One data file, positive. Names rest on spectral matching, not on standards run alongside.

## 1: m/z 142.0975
56.050   17 [C3H6N+ loss of C3H6N2O]
57.045   8 [C2H5N2+ loss of C4H7NO]
59.061   38 [C2H7N2+ loss of C4H5NO]
59.931   8
60.045   16 [C2H6NO+ loss of C4H6N2]
70.065   10 [C4H8N+ loss of C2H4N2O]
83.024   14 [C3H3N2O+ loss of C3H9N]
83.061   37 [C4H7N2+ loss of C2H5NO]
84.081   17 [C5H10N+ loss of CH2N2O]
85.040   13 [C3H5N2O+ loss of C3H7N]
86.084   11
97.076   5 [C5H9N2+ loss of CH3NO]
99.055   10 [C4H7N2O+ loss of C2H5N]
100.051   100 [C3H6N3O+ loss of C3H6]
100.087   73 [C4H10N3+ loss of C2H2O]
101.035   15
101.071   20 [C4H9N2O+ loss of C2H3N]
112.087   13 [C5H10N3+ loss of CH2O]
118.968   11
124.087   5 [C6H10N3+ loss of H2O]
125.108   14
142.098   46 [precursor]
Composition C6H12N3O+; not identified further. (p = 0.96). tR 21.8 min.

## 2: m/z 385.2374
67.054   4 [C5H7+]
79.054   3 [C6H7+]
91.054   10 [C7H7+]
93.070   13 [C7H9+]
95.086   4 [C7H11+]
97.065   19 [C6H9O+]
105.070   13 [C8H9+]
107.086   4 [C8H11+]
111.081   37 [C7H11O+]
119.086   5 [C9H11+]
131.086   4 [C10H11+]
133.101   8 [C10H13+]
135.080   3 [C9H11O+]
142.078   3
143.086   3 [C11H11+]
147.117   8 [C11H15+]
153.055   4 [C8H9O3+]
157.100   3
159.081   3 [C11H11O+]
221.117   5 [C13H17O3+ loss of C11H16O]
367.228   12 [C24H31O3+ loss of H2O]
385.238   100 [precursor]
Composition C24H33O4+; not identified further. (p = 0.99). tR 19.3 min.

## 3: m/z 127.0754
53.003   3 [C3HO+ loss of C4H10O]
53.039   4 [C4H5+ loss of C3H6O2]
55.055   65 [C4H7+ loss of C3H4O2]
57.070   3 [C4H9+ loss of C3H2O2]
67.054   4 [C5H7+ loss of C2H4O2]
71.049   3 [C4H7O+ loss of C3H4O]
79.055   17 [C6H7+ loss of CH4O2]
81.070   55 [C6H9+ loss of CH2O2]
84.960   4
85.029   3 [C4H5O2+ loss of C3H6]
85.065   34 [C5H9O+ loss of C2H2O]
99.081   4 [C6H11O+ loss of CO]
109.065   34 [C7H9O+ loss of H2O]
127.076   100 [precursor]
Composition C7H11O2+; not identified further. (p = 1.00). tR 16.2 min.

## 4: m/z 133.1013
89.002   7
90.001   3
91.054   16 [C7H7+ loss of C3H6]
98.007   4
101.011   2
105.070   39 [C8H9+ loss of C2H4]
115.054   3
117.960   3
118.078   3
131.086   6
133.101   100 [precursor]
Composition C10H13+; not identified further. (p = 1.00). tR 16.7 min.

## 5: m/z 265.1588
118.970   3
119.086   20 [C9H11+ loss of C10H10O]
164.864   3
178.077   4 [C14H10+•]
191.086   13 [C15H11+ loss of C4H10O]
192.094   13 [C15H12+•]
193.101   10 [C15H13+ loss of C4H8O]
205.101   5 [C16H13+ loss of C3H8O]
205.797   3
206.110   26 [C16H14+•]
207.117   11 [C16H15+ loss of C3H6O]
221.132   16 [C17H17+ loss of C2H4O]
223.149   30 [C17H19+ loss of C2H2O]
265.159   100 [precursor]
Composition C19H21O+; not identified further. (p = 0.99). tR 18.4 min.

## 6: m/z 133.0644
61.928   4
78.058   4
79.055   28 [C6H7+ loss of C3H2O]
88.022   8
89.002   78
90.001   31
91.054   7 [C7H7+ loss of C2H2O]
98.007   33
99.006   5
101.011   33
103.054   6 [C8H7+ loss of CH2O]
105.070   96 [C8H9+ loss of CO]
117.960   24
118.960   6
119.958   7
124.941   5
133.065   100 [precursor]
Composition C9H9O+; not identified further. (p = 1.00). tR 17.5 min.

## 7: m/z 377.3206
55.055   4 [C4H7+]
57.070   5 [C4H9+]
67.054   2 [C5H7+]
69.070   49 [C5H9+]
81.070   11 [C6H9+]
83.085   9 [C6H11+]
95.086   3 [C7H11+]
125.133   4 [C9H17+]
174.934   2
199.092   3
251.180   9 [C19H23+ loss of C9H18]
253.196   10 [C19H25+ loss of C9H16]
293.226   9 [C22H29+ loss of C6H12]
377.320   100 [precursor]
Composition C28H41+; not identified further. Class: Steroids and steroid derivatives. (p = 0.99). tR 19.0 min.

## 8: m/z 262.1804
81.070   5 [C6H9+ loss of C10H15NO2]
91.055   12 [C7H7+ loss of C9H17NO2]
105.070   11 [C8H9+ loss of C8H15NO2]
117.070   19 [C9H9+ loss of C7H15NO2]
119.086   12 [C9H11+ loss of C7H13NO2]
131.086   11 [C10H11+ loss of C6H13NO2]
133.101   7 [C10H13+ loss of C6H11NO2]
143.086   5 [C11H11+ loss of C5H13NO2]
175.149   22 [C13H19+ loss of C3H5NO2]
185.133   6 [C14H17+ loss of C2H7NO2]
203.143   100 [C14H19O+ loss of C2H5NO]
221.154   6 [C14H21O2+ loss of C2H3N]
Best ion formula, uncertain: C16H24NO2+. (p = 0.70). tR 16.7 min.

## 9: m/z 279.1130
91.055   35 [C7H7+ loss of C10H8N2O2]
92.050   3 [C6H6N+ loss of C11H9NO2]
115.055   3 [C9H7+ loss of C8H8N2O2]
117.058   3
120.045   15 [C7H6NO+ loss of C10H9NO]
130.065   5 [C9H8N+ loss of C8H7NO2]
132.081   10 [C9H10N+ loss of C8H5NO2]
149.024   5
279.113   100 [precursor]
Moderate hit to 3-benzylidene-4-methyl-1H-1,4-benzodiazepine-2,5-dione, CN1C(=O)c2ccccc2NC(=O)C1=Cc1ccccc1; C17H14N2O2 as [M+H]+. The formula is firmer than the structure. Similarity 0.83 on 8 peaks. tR 16.4 min.

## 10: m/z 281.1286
91.054   7 [C7H7+ benzyl/tropylium]
92.050   4 [C6H6N+ loss of C11H11NO2]
103.054   2 [C8H7+ loss of C9H10N2O2]
105.070   1 [C8H9+ loss of C9H8N2O2]
119.073   5 [C8H9N+•]
120.045   22 [C7H6NO+ loss of C10H11NO]
131.050   1 [C9H7O+ loss of C8H10N2O]
134.097   19 [C9H12N+ loss of C8H5NO2]
146.024   5
148.040   5 [C8H6NO2+ loss of C9H11N]
161.047   1
281.129   100 [precursor]
Putatively cyclopeptine (C17H16N2O2, [M+H]+): CN1C(=O)c2ccccc2NC(=O)C1Cc1ccccc1. Class: Organoheterocyclic compounds / Benzodiazepines. tR 16.3 min.

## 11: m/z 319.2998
55.055   3 [C4H7+]
67.055   33 [C5H7+]
79.054   5 [C6H7+]
81.070   34 [C6H9+]
91.054   3 [C7H7+]
95.086   23 [C7H11+]
105.071   3 [C8H9+]
109.101   13 [C8H13+]
121.102   4 [C9H13+ loss of C13H26O]
123.118   4 [C9H15+ loss of C13H24O]
133.101   4 [C10H13+ loss of C12H26O]
301.291   15 [C22H37+ loss of H2O]
319.300   100 [precursor]
Composition C22H39O+; not identified further. Class: Fatty Acyls. (p = 1.00). tR 19.3 min.

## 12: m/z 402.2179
130.066   100 [C9H8N+]
183.105   5
198.128   72 [C14H16N+]
334.156   66 [C20H20N3O2+ loss of C5H8]
346.155   41 [C21H20N3O2+ loss of C4H8]
402.219   36 [precursor]
C25H28N3O2+; most likely C25H27N3O2 as [M+H]+. No structure assigned. Class: Indoles and derivatives. (p = 0.87). tR 17.4 min.
Ranked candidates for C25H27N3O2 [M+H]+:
  C=CC(C)(C)C12CC3C(=O)NC(Cc4ccccc4)C(=O)N3C1Nc1ccccc12: 16%
  CC(C)=CCC12CC3C(=O)NC(Cc4ccccc4)C(=O)N3C1Nc1ccccc12: 11%
  CC(C)=CCc1[nH]c2ccccc2c1CC1NC(=O)C(Cc2ccccc2)NC1=O: 4%
  Penicimutatin, CC(C)=CCn1cc(CC2NC(=O)C(Cc3ccccc3)NC2=O)c2ccccc21: 4%
  none of these: 65%

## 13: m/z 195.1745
54.032   4
57.070   49 [C4H9+ loss of C9H14O]
83.049   9 [C5H7O+ loss of C8H16]
139.112   100 [C9H15O+ loss of C4H8]
167.071   6
195.175   94 [precursor]
C13H23O+; most likely C13H22O as [M+H]+. No structure assigned. (p = 0.92). tR 18.4 min.

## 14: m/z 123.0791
67.054   11 [C5H7+ loss of C3H4O]
79.018   3 [C5H3O+ loss of C3H8]
79.054   4 [C6H7+ loss of C2H4O]
81.070   19 [C6H9+ loss of C2H2O]
90.998   2
94.106   3
95.049   5 [C6H7O+ loss of C2H4]
95.086   10 [C7H11+ loss of CO]
123.081   100 [precursor]
Composition C8H11O+; not identified further. (p = 0.91). tR 18.1 min.

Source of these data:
Organism: Camellia sinensis
Instrument: Thermo Q-Exactive Focus
Preparation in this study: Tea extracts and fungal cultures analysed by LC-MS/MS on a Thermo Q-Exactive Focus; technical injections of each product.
This injection: material: dark tea leaves
Dataset: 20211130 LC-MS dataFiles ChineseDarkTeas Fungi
Keywords: Chinese dark teas, fungi
